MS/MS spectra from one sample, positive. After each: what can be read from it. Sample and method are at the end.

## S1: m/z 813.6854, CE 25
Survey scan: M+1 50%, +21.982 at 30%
>60%: 184.074 [C5H15NO4P+]. <5%: 86.097 [C5H12N+].
Result: Ion C47H94N2O6P+, likely [M+H]+ of C47H93N2O6P; structure open. Class: Sphingolipids. Estimated probability 0.99. Elutes at 702 s.

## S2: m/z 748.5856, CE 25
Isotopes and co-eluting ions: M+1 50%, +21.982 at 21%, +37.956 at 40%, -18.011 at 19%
>60%: 184.074 [C5H15NO4P+]. <5%: 86.097	164.008.
Result: [M+H]+ of PC 33:0, C41H82NO8P (rule-based lipid annotation). Elutes at 583 s.

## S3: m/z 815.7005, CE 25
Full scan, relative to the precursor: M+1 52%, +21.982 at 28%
>60%: 184.074 [C5H15NO4P+]. <5%: 86.097 [C5H12N+].
Result: Lipid: SM 42:1;O2 (C47H95N2O6P, [M+H]+). Elutes at 721 s.

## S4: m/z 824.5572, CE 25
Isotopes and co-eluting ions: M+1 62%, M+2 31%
>60%: 162.956 [C2H5KO4P+]	184.074. 25-60%: 86.097 [C5H12N+]	765.483	824.555 [C44H84KNO8P+ (precursor)]. 5-25%: 146.982	603.538 [C39H71O4+]	756.553. <5%: 573.485	641.487.
Result: [M+K]+ of PC 36:2, C44H84NO8P. This ion alone may not settle the call. Estimated probability 0.90. Elutes at 576 s.

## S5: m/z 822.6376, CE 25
>60%: 184.074 [C5H15NO4P+]. 5-25%: 86.097 [C5H12N+]	146.982	639.533	763.527. <5%: 167.980	617.548.
Result: Ion C48H89NO7P+, likely [M+H]+ of C48H88NO7P; structure open. Class: Glycerophospholipids. Estimated probability 0.96. Elutes at 611 s.

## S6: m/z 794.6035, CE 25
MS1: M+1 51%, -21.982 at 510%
>60%: 146.982 [C2H5NaO4P+]	735.529. 25-60%: 86.097 [C5H12N+]	164.008 [C2H8NNaO4P+]	653.544	794.595. 5-25%: 120.967	184.073	307.297	473.496	579.858	579.969	611.538	631.568.
Result: [M+Na]+ of PC O-36:2, C44H86NO7P. This ion alone may not settle the call. Estimated probability 0.92. Elutes at 678 s.

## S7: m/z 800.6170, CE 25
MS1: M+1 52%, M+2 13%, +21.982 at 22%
>60%: 184.074 [C5H15NO4P+]. <5%: 86.097 [C5H12N+].
Result: Composition C45H87NO8P+; not identified further. Class: Glycerophospholipids. Estimated probability 1.00. Elutes at 611 s.

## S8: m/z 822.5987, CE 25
>60%: 184.073. 5-25%: 86.097 [C5H12N+]	146.982 [C2H5NaO4P+]	639.533	763.524. <5%: 617.552.
Result: Composition C45H86NNaO8P+; not identified further. Class: Glycerophospholipids. This ion alone may not settle the call. Estimated probability 0.98. Elutes at 612 s.

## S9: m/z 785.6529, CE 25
>60%: 184.074 [C5H15NO4P+]. 25-60%: 146.982. 5-25%: 86.097 [C5H12N+]	580.539	602.520	726.513.
Result: [M+H]+ of SM 40:2;O2, C45H89N2O6P. Estimated probability 0.91. Elutes at 642 s.

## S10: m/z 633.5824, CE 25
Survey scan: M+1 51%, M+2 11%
>60%: 633.582 [C41H77O4+ (precursor)]. 25-60%: 95.086 [C7H11+]. 5-25%: 81.071 [C6H9+]	83.086 [C6H11+]	85.102 [C6H13+]	97.102 [C7H13+]	109.102 [C8H13+]	111.117 [C8H15+]	121.102 [C9H13+]	123.117 [C9H15+]	135.117 [C10H15+]	137.133 [C10H17+]	293.285 [C20H37O+]. <5%: 91.097	223.253	267.268	275.277	514.016.
Result: Composition C41H77O4+; not identified further. Class: Glycerolipids. Estimated probability 0.94. Elutes at 612 s.

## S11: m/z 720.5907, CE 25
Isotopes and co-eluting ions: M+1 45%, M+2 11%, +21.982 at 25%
>60%: 184.074 [C5H15NO4P+]. <5%: 86.097	720.591 [C40H83NO7P+ (precursor)].
Result: Composition C40H83NO7P+; not identified further. Class: Glycerophospholipids. Estimated probability 1.00. Elutes at 609 s.

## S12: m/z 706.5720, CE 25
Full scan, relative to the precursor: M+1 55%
>60%: 184.074 [C5H15NO4P+].
Result: Lipid: PC O-31:0 (C39H80NO7P, [M+H]+). Elutes at 572 s.

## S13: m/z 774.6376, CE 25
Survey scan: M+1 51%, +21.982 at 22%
>60%: 184.074 [C5H15NO4P+]. <5%: 86.097.
Result: Ion C44H89NO7P+, likely [M+H]+ of C44H88NO7P; structure open. Class: Glycerophospholipids. Estimated probability 0.97. Elutes at 689 s.

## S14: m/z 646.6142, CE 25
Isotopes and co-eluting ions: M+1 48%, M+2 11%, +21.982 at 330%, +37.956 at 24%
>60%: 262.253 [C18H32N+]. 5-25%: 250.254 [C17H32N+]	264.269	280.264 [C18H34NO+]	628.599. <5%: 262.225	446.000	610.592.
Result: Ion C42H80NO3+, likely [M+H]+ of C42H79NO3; structure open. Class: Fatty Acyls. Estimated probability 0.98. Elutes at 723 s.

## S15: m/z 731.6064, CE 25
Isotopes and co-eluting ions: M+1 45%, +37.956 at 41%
>60%: 184.074 [C5H15NO4P+]. 5-25%: 590.523. <5%: 86.097 [C5H12N+].
Result: Level 3: SM 36:1;O2 | C41H83N2O6P | [M+H]+. Elutes at 557 s.

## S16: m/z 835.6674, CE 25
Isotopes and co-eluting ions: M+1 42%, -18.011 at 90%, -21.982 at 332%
>60%: 652.601 [C42H79NNaO2+]	776.594. 25-60%: 835.667 [C47H93N2NaO6P+ (precursor)]. 5-25%: 86.097 [C5H12N+]	146.982 [C2H5NaO4P+]. <5%: 612.605	777.553.
Result: [M+Na]+ of SM 42:2;O2, C47H93N2O6P. Estimated probability 0.96. Elutes at 703 s.

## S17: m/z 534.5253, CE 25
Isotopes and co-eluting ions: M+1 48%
>60%: 264.269. 5-25%: 250.253	252.269 [C17H34N+]	282.280 [C18H36NO+]	534.523 [C35H68NO2+ (precursor)]. <5%: 278.285.
Result: Lipid: Cer 18:1;O2/17:0 (C35H69NO3, [M+H-H2O]+). Double-bond positions are not determined. Elutes at 610 s.

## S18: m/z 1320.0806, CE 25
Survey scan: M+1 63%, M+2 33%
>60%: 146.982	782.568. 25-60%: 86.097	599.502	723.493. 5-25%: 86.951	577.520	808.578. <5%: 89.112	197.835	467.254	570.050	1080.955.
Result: Unknown. Elutes at 575 s.

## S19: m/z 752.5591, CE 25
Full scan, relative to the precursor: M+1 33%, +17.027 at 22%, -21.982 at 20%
>60%: 184.073 [C5H15NO4P+]. 25-60%: 85.102 [C6H13+]	611.540. 5-25%: 83.086 [C6H11+]	88.113 [C5H14N+]	97.102 [C7H13+]. <5%: 86.097	95.086	99.117 [C7H15+]	111.117	356.294.
Result: Composition C43H79NO7P+; not identified further. Class: Glycerophospholipids. Estimated probability 0.99. Elutes at 568 s.

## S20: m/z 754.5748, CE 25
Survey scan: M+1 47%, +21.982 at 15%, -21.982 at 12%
>60%: 184.074 [C5H15NO4P+]. 25-60%: 85.102 [C6H13+]	613.557 [C41H73O3+]. 5-25%: 99.117 [C7H15+]	185.077. <5%: 86.097 [C5H12N+]	113.133	330.279.
Result: Composition C43H81NO7P+; not identified further. Class: Glycerophospholipids. Estimated probability 0.92. Elutes at 638 s.

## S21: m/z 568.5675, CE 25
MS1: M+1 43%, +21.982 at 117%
>60%: 550.556. 25-60%: 284.295 [C18H38NO+]. 5-25%: 266.285 [C18H36N+]	302.305	568.565 [C36H74NO3+ (precursor)]. <5%: 81.071	109.102 [C8H13+]	157.016	168.801	414.243	532.549 [C36H70NO+ (2 H2O lost)].
Result: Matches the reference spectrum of Cer 36:0;O2: C36H73NO3, ion [M+H]+. Class: ceramide. Elutes at 669 s.

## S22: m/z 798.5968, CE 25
>60%: 162.956	184.074 [C5H15NO4P+]. 25-60%: 86.097 [C5H12N+]	739.467. <5%: 577.521.
Result: Ion C45H85NO8P+, likely [M+H]+ of C45H84NO8P; structure open. Class: Glycerophospholipids. Estimated probability 1.00. Elutes at 569 s.

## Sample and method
Source: Homo sapiens
Instrument: Thermo Q Exactive Orbitrap
Run details: blank injection
Material: renal cancer cells
Strain: RCC4
Extract: methanol-chloroform lipid extraction
Genotype: control shRNA (shNC)
Medium: DMEM with 10% fetal bovine serum
Method: positive ion mode
Study: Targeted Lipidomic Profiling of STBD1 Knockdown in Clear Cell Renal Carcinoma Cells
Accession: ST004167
